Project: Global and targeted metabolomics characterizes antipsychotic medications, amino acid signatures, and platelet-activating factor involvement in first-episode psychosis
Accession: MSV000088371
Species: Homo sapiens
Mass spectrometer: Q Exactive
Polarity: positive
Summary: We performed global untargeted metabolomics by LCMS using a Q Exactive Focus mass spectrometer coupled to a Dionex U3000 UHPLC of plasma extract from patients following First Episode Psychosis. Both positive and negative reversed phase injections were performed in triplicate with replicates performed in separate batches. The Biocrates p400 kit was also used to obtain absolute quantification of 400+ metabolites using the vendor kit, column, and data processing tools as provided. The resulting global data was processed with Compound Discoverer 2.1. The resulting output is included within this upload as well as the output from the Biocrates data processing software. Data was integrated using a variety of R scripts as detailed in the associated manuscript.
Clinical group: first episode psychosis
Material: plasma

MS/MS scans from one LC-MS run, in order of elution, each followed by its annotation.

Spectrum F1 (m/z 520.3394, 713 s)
s, > 30 %	184.0733 [C5H15NO4P+]
m, 5–30 %	86.0963 [C5H12N+], 98.9842 [H4O4P+], 71.0729, 520.3430 [C26H51NO7P+ precursor], 124.9999 [C2H6O4P+], 60.0811
w, ≤ 5 %	56.9650, 185.0788, 287.9459, 72.9218, 136.8685, 70.0084, 96.9004
Identity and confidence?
Lipid LPC 18:2 (C26H50NO7P, [M+H]+), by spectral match.

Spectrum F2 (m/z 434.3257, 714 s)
s, > 30 %	416.3142 [C26H42NO3+ (loss of H2O)], 76.0394 [C2H6NO2+]
m, 5–30 %	98.9841, 55.0545 [C4H7+], 91.0541 [C7H7+], 79.0542 [C6H7+], 86.0964 [C5H12N+], 67.0543 [C5H7+], 323.2727 [C24H35+], 417.3186, 85.0645 [C5H9O+], 81.0700 [C6H9+], 105.0702 [C8H9+], 93.0701 [C7H9+], 341.2865, 65.0387 [C5H5+], 53.0389 [C4H5+], 129.0702 [C10H9+], 291.8223, 56.9651, 106.0889, 82.9467, 111.8869, 91.9225
What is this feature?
Ion formula C26H44NO4+; adduct and structure open.

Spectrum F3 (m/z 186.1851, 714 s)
s, > 30 %	186.1852 [C11H24NO+ precursor]
m, 5–30 %	57.0702 [C4H9+], 55.9348, 88.0757 [C4H10NO+ (loss of C7H14)], 88.0216, 55.0545 [C4H7+], 69.0699 [C5H9+], 56.9651
w, ≤ 5 %	83.0857 [C6H11+], 92.0349, 59.9305, 84.9596, 53.0024, 74.0600 [C3H8NO+], 51.0382, 63.9665
What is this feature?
C11H24NO+; most likely C11H23NO as [M+H]+. No structure assigned.
Ranked candidates for C11H23NO [M+H]+: undecanamide, CCCCCCCCCCC(N)=O: 27%; other: 73%

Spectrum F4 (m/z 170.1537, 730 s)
s, > 30 %	72.0443 [C3H6NO+ (loss of C7H14)], 55.0546 [C4H7+], 170.1537 [C10H20NO+ precursor], 93.0574, 89.0709
m, 5–30 %	53.0025 [C3HO+], 83.0853 [C6H11+ (loss of C4H9NO)], 65.0386 [C5H5+], 51.0233 [C4H3+], 50.0155 [C4H2+•], 92.0494, 95.0489, 55.9346, 69.0699 [C5H9+], 53.0389 [C4H5+], 167.9986, 88.9525, 57.0701 [C4H9+], 60.0264, 56.0137 [C2H2NO+]
Best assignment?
Ion formula C10H20NO+; adduct and structure open.

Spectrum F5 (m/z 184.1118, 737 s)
s, > 30 %	184.1122 [C13H14N+ precursor], 55.0545 [C4H7+], 107.0731 [C7H9N+•], 69.0700 [C5H9+], 56.9651, 57.0702 [C4H9+], 98.9842, 106.0651 [C7H8N+ (loss of C6H6)], 86.0964
m, 5–30 %	72.9370, 57.9350, 93.0572 [C6H7N+•], 84.9596, 55.9346, 51.0232 [C4H3+], 55.0181, 137.9701, 53.0027, 83.0853, 79.0541 [C6H7+], 113.9634, 71.0730, 50.0155 [C4H2+•], 67.0542 [C5H7+], 71.9518, 65.0387 [C5H5+], 58.0655 [C3H8N+], 168.0807 [C12H10N+ (loss of CH4)], 125.0000, 119.9605, 116.9712, 53.0388 [C4H5+], 105.0334, 60.0810, 90.9475, 102.9695
What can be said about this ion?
C13H14N+; most likely C13H13N as [M+H]+. No structure assigned.
Ranked candidates for C13H13N [M+H]+: 4-methyl-N-phenylaniline, Cc1ccc(Nc2ccccc2)cc1: 9%; 2-methyl-N-phenylaniline, Cc1ccccc1Nc1ccccc1: 3%; 3-Methyl-N-phenylaniline, Cc1cccc(Nc2ccccc2)c1: 3%; other: 85%

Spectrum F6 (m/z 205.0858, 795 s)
s, > 30 %	149.0233 [C8H5O3+ (loss of C4H8)], 65.0387 [C5H5+]
m, 5–30 %	55.9347, 57.0702 [C4H9+], 121.0283 [C7H5O2+ (loss of C5H8O)], 72.9371, 113.9636, 53.0025 [C3HO+], 147.0802 [C10H11O+ (loss of C2H2O2)], 90.9475, 150.0269, 131.9740, 91.0540 [C7H7+]
w, ≤ 5 %	121.0397, 93.0336 [C6H5O+], 50.0154, 111.0442, 55.0182, 56.9649, 119.0856, 56.0499, 103.9231
Which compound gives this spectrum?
Ion formula C12H13O3+; adduct and structure open. Likely class: Benzene and substituted derivatives.

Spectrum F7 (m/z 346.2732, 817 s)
s, > 30 %	346.2743 [C22H36NO2+ precursor], 264.1957 [C16H26NO2+ (loss of C6H10)], 55.0545 [C4H7+]
m, 5–30 %	265.1996, 83.0856 [C6H11+], 92.0496 [C6H6N+]
w, ≤ 5 %	122.0603 [C7H8NO+], 184.0728, 55.9348, 106.0650 [C7H8N+], 137.0474, 167.0747, 66.0467, 218.8038, 96.0447 [C5H6NO+], 67.0417, 65.0388 [C5H5+], 53.0389 [C4H5+], 164.0984, 73.0121, 150.0551, 57.0702, 59.0062
Identity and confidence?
Ion formula C22H36NO2+; adduct and structure open.

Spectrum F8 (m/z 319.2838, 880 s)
s, > 30 %	89.0597, 151.0963 [C6H15O4+], 57.0702 [C4H9+], 133.0862, 71.0856 [C5H11+]
m, 5–30 %	85.1009 [C6H13+], 56.9651, 96.1121, 215.8189, 94.9175, 133.0756
Identity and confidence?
C18H38O4, seen as [M+H]+. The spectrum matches Triethylene Glycol Monododecyl Ether, CCCCCCCCCCCCOCCOCCOCCO (MSI level 2). Chain isomers are possible.

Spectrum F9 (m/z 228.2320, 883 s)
s, > 30 %	228.2322 [C14H30NO+ precursor], 55.0545 [C4H7+], 67.0542 [C5H7+], 95.0853 [C7H11+]
m, 5–30 %	81.0698 [C6H9+], 57.0702 [C4H9+], 69.0699 [C5H9+], 51.0233 [C4H3+], 95.0489, 109.1013 [C8H13+], 175.1479, 83.0855 [C6H11+], 53.0389 [C4H5+], 97.1015 [C7H13+], 174.8998, 193.1576, 178.0201
What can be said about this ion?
Ion formula C14H30NO+; adduct and structure open.

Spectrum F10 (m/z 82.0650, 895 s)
s, > 30 %	56.0497 [C3H6N+ (loss of C2H2)], 54.0342 [C3H4N+ (loss of C2H4)], 56.9651
w, ≤ 5 %	53.9980, 51.0503
Identity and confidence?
Ion formula C5H8N+; adduct and structure open.
Ranked candidates for C5H9NO [M+H-H2O]+: Butyl isocyanate, CCCCN=C=O: 25%; other: 75%

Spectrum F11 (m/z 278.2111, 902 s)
s, > 30 %	278.2112 [C17H28NO2+ precursor], 151.0628 [C8H9NO2+•], 166.0859 [C9H12NO2+], 65.0388 [C5H5+]
m, 5–30 %	95.0491 [C6H7O+], 79.0542 [C6H7+], 81.0699 [C6H9+], 53.0389 [C4H5+], 51.0233 [C4H3+], 56.9650, 57.0702 [C4H9+], 236.0719, 67.0542 [C5H7+], 149.0235, 152.0656
w, ≤ 5 %	231.9942, 250.0050, 91.9215, 150.0552 [C8H8NO2+], 167.0447, 97.0449, 86.0578
What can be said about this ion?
2-Ethylhexyl 4-(dimethylamino)benzoate, CCCCC(CC)COC(=O)c1ccc(N(C)C)cc1; C17H27NO2, [M+H]+. No standard was run.
Ranked candidates for C17H27NO2 [M+H]+: 2-Ethylhexyl 4-(dimethylamino)benzoate, CCCCC(CC)COC(=O)c1ccc(N(C)C)cc1: 90%; other: 10%

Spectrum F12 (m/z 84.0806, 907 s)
s, > 30 %	56.0498 [C3H6N+ (loss of C2H4)]
m, 5–30 %	57.0531
w, ≤ 5 %	56.9844
Best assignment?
C5H10N+; most likely C5H9N as [M+H]+. No structure assigned.
Ranked candidates for C5H9N [M+H]+: Pentanenitrile, CCCCC#N: 31%; 2-Methylbutyronitrile, CCC(C)C#N: 6%; other: 63%
